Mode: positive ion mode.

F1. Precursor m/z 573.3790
95.086 31
107.086 54 C8H11+
109.101 42 C8H13+
119.086 44 C9H11+
121.101 45
133.101 35
145.101 30
147.117 43
149.096 116 C10H13O+
149.132 53
159.117 49
161.132 51
171.117 31
173.133 45
177.164 27
185.133 69 C14H17+
187.148 31
189.164 46
201.128 34
201.164 32
205.159 35
207.174 40 C14H23O+
211.112 57 C15H15O+
213.128 75 C15H17O+
227.143 50 C16H19O+
231.138 147 C15H19O2+
245.154 55 C16H21O2+
393.279 90 C27H37O2+
409.309 27
415.299 30
421.310 64 C29H41O2+
433.310 107
439.321 999 C29H43O3+
451.321 145 C30H43O3+
457.331 96 C29H45O4+
469.332 212 C30H45O4+
ID: The ion is C34H53O7+. Eluted at 5.2 min.

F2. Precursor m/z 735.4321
85.029 123 C4H5O2+
91.039 114 C3H7O3+
95.086 117 C7H11+
107.086 104 C8H11+
109.102 181 C8H13+
119.086 151 C9H11+
121.101 165
133.101 104
147.117 189
149.096 262 C10H13O+
149.133 143
159.117 150
161.133 131
171.117 103 C13H15+
173.133 133
185.133 175 C14H17+
189.164 164
201.164 135
207.174 106 C14H23O+
211.113 188 C15H15O+
213.127 248 C15H17O+
215.144 130 C15H19O+
227.143 148 C16H19O+
231.138 337 C15H19O2+
245.154 168 C16H21O2+
391.299 122 C28H39O+
393.277 154
403.300 267 C29H39O+
415.302 131
421.311 999 C29H41O2+
433.311 579 C30H41O2+
439.321 999 C29H43O3+
451.321 808 C30H43O3+
469.332 447 C30H45O4+
601.374 532 C35H53O8+
631.385 124 C36H55O9+
ID: The ion is C40H63O12+. Eluted at 5.2 min.

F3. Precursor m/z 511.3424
81.070 75 C6H9+
95.086 211 C7H11+
107.086 117 C8H11+
109.102 135 C8H13+
111.081 111 C7H11O+
119.086 95 C9H11+
121.101 125
123.117 83 C9H15+
133.101 106
135.117 96 C10H15+
147.117 120
149.096 159 C10H13O+
149.133 117
157.101 86 C12H13+
159.117 100
161.133 69
163.148 71 C12H19+
171.117 78 C13H15+
173.133 92
185.133 106 C14H17+
187.112 90 C13H15O+
189.164 72
201.128 67 C14H17O+
201.164 73
213.127 117 C15H17O+
227.143 93 C16H19O+
231.138 140 C15H19O2+
405.315 103 C29H41O+
415.300 93 C30H39O+
421.310 999 C29H41O2+
423.326 939 C29H43O2+
433.310 303 C30H41O2+
439.321 164 C29H43O3+
451.321 715 C30H43O3+
469.332 119 C30H45O4+
511.342 824 C32H47O5+ (precursor)
ID: The ion is C32H47O5+. Eluted at 5.3 min.

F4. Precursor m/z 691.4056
85.029 171 C4H5O2+
91.040 167 C3H7O3+
95.086 145 C7H11+
97.029 112 C5H5O2+
107.086 136 C8H11+
109.101 202 C8H13+
119.086 115 C9H11+
121.101 108
145.049 107 C6H9O4+
145.101 119 C11H13+
147.117 109
149.096 133 C10H13O+
149.133 196
159.117 188
161.132 135
171.117 145 C13H15+
173.133 128
185.132 232 C14H17+
189.165 121
201.128 125 C14H17O+
201.164 169
213.127 130 C15H17O+
215.145 113
231.138 234 C15H19O2+
391.301 126 C28H39O+
393.278 134 C27H37O2+
403.301 255 C29H39O+
415.300 145
421.310 929 C29H41O2+
433.310 544 C30H41O2+
439.321 999 C29H43O3+
451.321 840 C30H43O3+
469.332 423 C30H45O4+
493.332 128 C32H45O4+
511.343 305 C32H47O5+
601.373 225 C35H53O8+
ID: The ion is C38H59O11+. Eluted at 5.3 min.

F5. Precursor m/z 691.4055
85.029 209 C4H5O2+
91.040 227 C3H7O3+
95.086 136 C7H11+
97.029 117 C5H5O2+
107.086 135 C8H11+
109.102 191 C8H13+
119.086 130 C9H11+
121.101 150
133.101 119
147.117 129
149.096 189 C10H13O+
149.133 142
157.101 115 C12H13+
159.117 204
161.132 160
171.117 161 C13H15+
173.133 163
185.132 259 C14H17+
189.164 135
201.127 134 C14H17O+
201.164 200
213.127 121 C15H17O+
227.143 122 C16H19O+
231.138 287 C15H19O2+
245.153 124 C16H21O2+
391.300 158 C28H39O+
403.300 277 C29H39O+
415.300 168
421.310 999 C29H41O2+
433.310 639 C30H41O2+
439.321 875 C29H43O3+
451.321 938 C30H43O3+
469.332 445 C30H45O4+
493.331 170 C32H45O4+
511.341 348 C32H47O5+
601.374 274 C35H53O8+
ID: The ion is C38H59O11+. Eluted at 5.3 min.

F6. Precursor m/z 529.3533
95.086 212 C7H11+
107.086 142 C8H11+
119.086 147 C9H11+
133.101 168
145.101 146 C11H13+
147.117 187
149.133 543
159.117 228
161.133 249
173.133 198
175.148 160 C13H19+
177.164 281 C13H21+
185.133 171 C14H17+
187.112 150 C13H15O+
187.148 195
189.164 608
201.127 172 C14H17O+
201.164 182
205.159 201
207.174 332 C14H23O+
213.128 294 C15H17O+
215.143 201 C15H19O+
227.144 244 C16H19O+
231.138 346 C15H19O2+
245.154 663 C16H21O2+
393.278 158 C27H37O2+
403.299 164 C29H39O+
415.300 162 C30H39O+
421.310 467 C29H41O2+
433.310 575 C30H41O2+
439.321 714 C29H43O3+
451.321 959 C30H43O3+
469.331 999 C30H45O4+
481.330 203 C31H45O4+
511.341 264 C32H47O5+
529.349 335 C32H49O6+ (precursor)
ID: The ion is C32H49O6+. Eluted at 5.2 min.

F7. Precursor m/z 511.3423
95.086 129 C7H11+
105.070 153 C8H9+
109.102 107 C8H13+
111.081 123 C7H11O+
119.086 86 C9H11+
133.101 83
147.117 102
149.133 297
159.117 123
161.133 107
177.164 225 C13H21+
185.132 92 C14H17+
187.112 91 C13H15O+
187.148 124
189.164 225
201.128 94 C14H17O+
203.144 96 C14H19O+
205.159 125
207.174 101 C14H23O+
213.127 191 C15H17O+
215.144 114 C15H19O+
215.180 100 C16H23+
227.143 111 C16H19O+
229.158 92 C16H21O+
231.139 190 C15H19O2+
245.154 179 C16H21O2+
393.277 98
409.311 120 C28H41O2+
415.299 96 C30H39O+
421.310 247 C29H41O2+
433.311 495 C30H41O2+
439.323 151 C29H43O3+
451.321 999 C30H43O3+
469.332 173 C30H45O4+
493.334 82
511.342 217 C32H47O5+ (precursor)
ID: The ion is C32H47O5+. Eluted at 5.2 min.

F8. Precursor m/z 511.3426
95.086 132 C7H11+
105.070 149 C8H9+
107.086 118 C8H11+
109.102 149 C8H13+
119.086 129 C9H11+
121.102 123
147.117 141
149.133 264
159.117 118
161.133 140
173.133 99
175.148 108 C13H19+
177.164 196 C13H21+
187.112 90 C13H15O+
187.148 102
189.164 197
201.127 143 C14H17O+
201.164 91
203.143 89 C14H19O+
205.159 100
207.174 95 C14H23O+
213.128 183 C15H17O+
215.143 88 C15H19O+
227.143 96 C16H19O+
231.138 228 C15H19O2+
245.153 144 C16H21O2+
409.309 124 C28H41O2+
415.297 120
421.310 347 C29H41O2+
423.326 136 C29H43O2+
433.310 528 C30H41O2+
439.322 149 C29H43O3+
451.321 999 C30H43O3+
469.334 155
481.331 90 C31H45O4+
511.343 386 C32H47O5+ (precursor)
ID: The ion is C32H47O5+. Eluted at 5.2 min.

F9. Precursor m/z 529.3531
95.086 47 C7H11+
107.086 41 C8H11+
109.101 45 C8H13+
119.086 42 C9H11+
121.101 54
133.101 38
145.101 35
147.117 43
149.096 121 C10H13O+
149.133 46
157.101 43 C12H13+
159.117 70
161.133 72
171.117 44 C13H15+
173.133 66
185.133 117 C14H17+
187.148 43
189.164 53
199.148 37
201.164 52
205.159 33
213.127 37
227.143 46 C16H19O+
231.138 144 C15H19O2+
245.154 62 C16H21O2+
393.279 49 C27H37O2+
403.300 34
409.311 43 C28H41O2+
421.311 73 C29H41O2+
433.311 94 C30H41O2+
439.321 999 C29H43O3+
451.321 173 C30H43O3+
457.331 54 C29H45O4+
469.332 253 C30H45O4+
511.342 116 C32H47O5+
529.347 91 C32H49O6+ (precursor)
ID: The ion is C32H49O6+. Eluted at 5.3 min.

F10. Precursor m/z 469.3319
95.086 54 C7H11+
105.070 38 C8H9+
107.086 52 C8H11+
109.101 46 C8H13+
119.086 53 C9H11+
121.101 68
133.101 49
145.101 43 C11H13+
147.117 65
149.133 84
159.117 59
161.133 66
171.117 49 C13H15+
173.133 60
175.148 42 C13H19+
177.164 42 C13H21+
185.133 61 C14H17+
187.148 54
189.164 74
199.149 37 C15H19+
201.163 57
205.159 55
207.175 59 C14H23O+
213.127 71 C15H17O+
215.144 47 C15H19O+
227.144 47 C16H19O+
231.138 227 C15H19O2+
233.154 54 C15H21O2+
245.154 158 C16H21O2+
393.278 59 C27H37O2+
415.298 37 C30H39O+
421.310 104 C29H41O2+
433.311 118 C30H41O2+
439.321 230 C29H43O3+
451.321 272 C30H43O3+
469.331 999 C30H45O4+ (precursor)
ID: The ion is C30H45O4+. Eluted at 5.2 min.

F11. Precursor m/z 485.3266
81.071 233 C6H9+
95.086 435 C7H11+
107.086 281 C8H11+
109.102 435 C8H13+
111.081 268 C7H11O+
121.102 267
133.101 223
135.117 264 C10H15+
145.101 235 C11H13+
147.117 324
149.132 386
159.117 279
161.132 284
171.117 344 C13H15+
173.133 294
185.133 213 C14H17+
187.148 280
189.164 245
197.132 210 C15H17+
201.127 252 C14H17O+
201.163 244
205.159 211
207.175 198 C14H23O+
215.143 231 C15H19O+
229.123 227 C15H17O2+
243.137 355 C16H19O2+
261.148 387 C16H21O3+
377.284 244 C27H37O+
408.303 426 C28H40O2+•
419.295 199 C29H39O2+
421.310 210 C29H41O2+
426.313 706 C28H42O3+•
431.295 462 C30H39O2+
449.305 982 C30H41O3+
467.316 989 C30H43O4+
485.327 999 C30H45O5+ (precursor)
ID: The ion is C30H45O5+. Eluted at 5.2 min.

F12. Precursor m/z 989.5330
73.029 237 C3H5O2+
85.029 526 C4H5O2+
91.040 210 C3H7O3+
97.029 390 C5H5O2+
109.102 183 C8H13+
115.039 293 C5H7O3+
127.039 413 C6H7O3+
133.050 561 C5H9O4+
145.050 710 C6H9O4+
149.133 314
163.060 813 C6H11O5+
173.133 420
177.164 192 C13H21+
187.148 187
189.164 399
201.164 239
205.159 251
207.174 423 C14H23O+
213.164 176 C16H21+
215.179 143 C16H23+
219.175 161 C15H23O+
231.174 195 C16H23O+
233.153 260 C15H21O2+
259.081 185 C11H15O7+
295.102 239 C11H19O9+
379.300 175 C27H39O+
401.320 248 C30H41+
407.331 322 C29H43O+
419.331 999 C30H43O+
437.342 968 C30H45O2+
455.352 178 C30H47O3+
461.341 180 C32H45O2+
467.352 189 C31H47O3+
479.352 784 C32H47O3+
497.363 540 C32H49O4+
515.373 279 C32H51O5+
ID: The ion is C49H81O20+. Likely class: Prenol lipids. Eluted at 5.2 min.

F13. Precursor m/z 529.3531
95.086 44 C7H11+
107.086 54 C8H11+
109.102 37
119.086 41 C9H11+
121.101 52
133.101 43
145.101 36
147.117 42
149.096 121 C10H13O+
149.133 45
157.101 45 C12H13+
159.117 66
161.132 47
171.117 45 C13H15+
173.133 52
185.133 119 C14H17+
187.148 39
189.164 49
199.148 37
201.164 54
213.128 39
215.143 35
227.144 37
231.138 131 C15H19O2+
245.154 67 C16H21O2+
393.279 50 C27H37O2+
403.301 35
409.311 47 C28H41O2+
421.310 69 C29H41O2+
433.311 89 C30H41O2+
439.321 999 C29H43O3+
451.321 168 C30H43O3+
457.332 46 C29H45O4+
469.331 250 C30H45O4+
511.343 118 C32H47O5+
529.351 84 C32H49O6+ (precursor)
ID: The ion is C32H49O6+. Eluted at 5.3 min.

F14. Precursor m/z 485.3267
81.071 240 C6H9+
95.086 425 C7H11+
107.086 281 C8H11+
109.102 355 C8H13+
111.081 287 C7H11O+
121.101 258
133.101 221
135.117 241 C10H15+
145.101 281 C11H13+
147.117 338
149.133 356
157.101 233 C12H13+
159.117 288
161.133 300
171.117 310 C13H15+
173.133 270
183.117 252 C14H15+
185.133 214 C14H17+
187.148 245
189.164 317
197.133 267 C15H17+
201.128 212 C14H17O+
201.164 234
205.159 223
243.138 345 C16H19O2+
261.148 367 C16H21O3+
283.170 224 C19H23O2+
377.284 247 C27H37O+
408.303 408 C28H40O2+•
419.295 221 C29H39O2+
421.311 207 C29H41O2+
426.313 690 C28H42O3+•
431.295 412 C30H39O2+
449.305 926 C30H41O3+
467.316 996 C30H43O4+
485.326 999 C30H45O5+ (precursor)
ID: The ion is C30H45O5+. Eluted at 5.2 min.

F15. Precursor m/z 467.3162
81.070 100 C6H9+
95.086 166 C7H11+
105.070 77 C8H9+
107.086 118 C8H11+
109.102 180 C8H13+
119.086 86 C9H11+
121.102 132
133.101 111
135.117 100 C10H15+
145.101 154 C11H13+
147.117 160
149.133 140
157.101 106 C12H13+
159.117 155
161.132 149
171.117 123 C13H15+
173.133 144
175.148 83 C13H19+
183.117 104 C14H15+
185.132 97 C14H17+
187.148 119
189.164 149
197.133 100 C15H17+
201.128 105 C14H17O+
201.164 173
205.159 111
215.144 87 C15H19O+
215.179 115 C16H23+
243.138 97 C16H19O2+
261.148 83 C16H21O3+
408.303 279 C28H40O2+•
421.311 89 C29H41O2+
431.295 228 C30H39O2+
437.305 96 C29H41O3+
449.305 518 C30H41O3+
467.316 999 C30H43O4+ (precursor)
ID: The ion is C30H43O4+. Eluted at 5.2 min.

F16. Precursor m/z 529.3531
95.086 169 C7H11+
105.070 173 C8H9+
109.102 133 C8H13+
119.086 150 C9H11+
121.102 125
133.101 129
145.101 135 C11H13+
147.117 152
149.133 494
159.117 179
161.133 245
173.133 208
175.148 145 C13H19+
177.164 373 C13H21+
187.112 162 C13H15O+
187.148 178
189.164 551
201.128 142 C14H17O+
201.164 174
205.159 198
207.175 333 C14H23O+
213.128 317 C15H17O+
215.144 202 C15H19O+
227.143 212 C16H19O+
231.138 380 C15H19O2+
245.154 666 C16H21O2+
393.277 150 C27H37O2+
403.300 200 C29H39O+
415.300 138 C30H39O+
421.311 314 C29H41O2+
433.311 590 C30H41O2+
439.322 328 C29H43O3+
451.321 773 C30H43O3+
469.332 999 C30H45O4+
511.342 190 C32H47O5+
529.349 134 C32H49O6+ (precursor)
ID: The ion is C32H49O6+. Eluted at 5.2 min.

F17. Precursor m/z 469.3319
95.086 83 C7H11+
107.086 74 C8H11+
109.101 67 C8H13+
119.086 55 C9H11+
121.101 89
133.102 60
145.101 48 C11H13+
147.117 83
149.096 48 C10H13O+
149.133 108
159.117 66
161.133 113
171.117 66 C13H15+
173.133 82
185.132 85 C14H17+
187.148 50
189.164 67
197.132 54 C15H17+
201.164 61
203.144 65 C14H19O+
205.159 61
207.174 45 C14H23O+
213.127 46 C15H17O+
215.143 49 C15H19O+
221.153 57 C14H21O2+
227.143 57 C16H19O+
231.138 283 C15H19O2+
233.154 56 C15H21O2+
245.154 147 C16H21O2+
393.279 62 C27H37O2+
415.300 45 C30H39O+
421.311 105 C29H41O2+
433.311 136 C30H41O2+
439.321 313 C29H43O3+
451.321 335 C30H43O3+
469.332 999 C30H45O4+ (precursor)
ID: The ion is C30H45O4+. Eluted at 5.3 min.

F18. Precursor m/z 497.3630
81.071 346 C6H9+
95.086 597 C7H11+
105.070 245 C8H9+
107.086 352 C8H11+
109.102 623 C8H13+
111.081 332 C7H11O+
119.086 282 C9H11+
121.101 321
133.101 300
135.117 301 C10H15+
145.101 377 C11H13+
147.117 528
149.133 497
159.117 482
161.133 452
171.117 259 C13H15+
173.133 520
175.148 405 C13H19+
177.164 288 C13H21+
185.133 335 C14H17+
187.148 529
189.164 777
199.148 419 C15H19+
201.164 625
203.180 477 C15H23+
205.159 298
213.164 458 C16H21+
215.179 553 C16H23+
217.159 249 C15H21O+
231.174 239 C16H23O+
401.320 267 C30H41+
419.331 793 C30H43O+
437.342 549 C30H45O2+
461.343 280 C32H45O2+
479.352 683 C32H47O3+
497.363 999 C32H49O4+ (precursor)
ID: The ion is C32H49O4+. Eluted at 5.2 min.

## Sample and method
Sample origin: Jeffersonia diphylla
Mass spectrometer: Orbitrap Fusion
Setting: botanical garden, adult live plants
Material: leaf
Study: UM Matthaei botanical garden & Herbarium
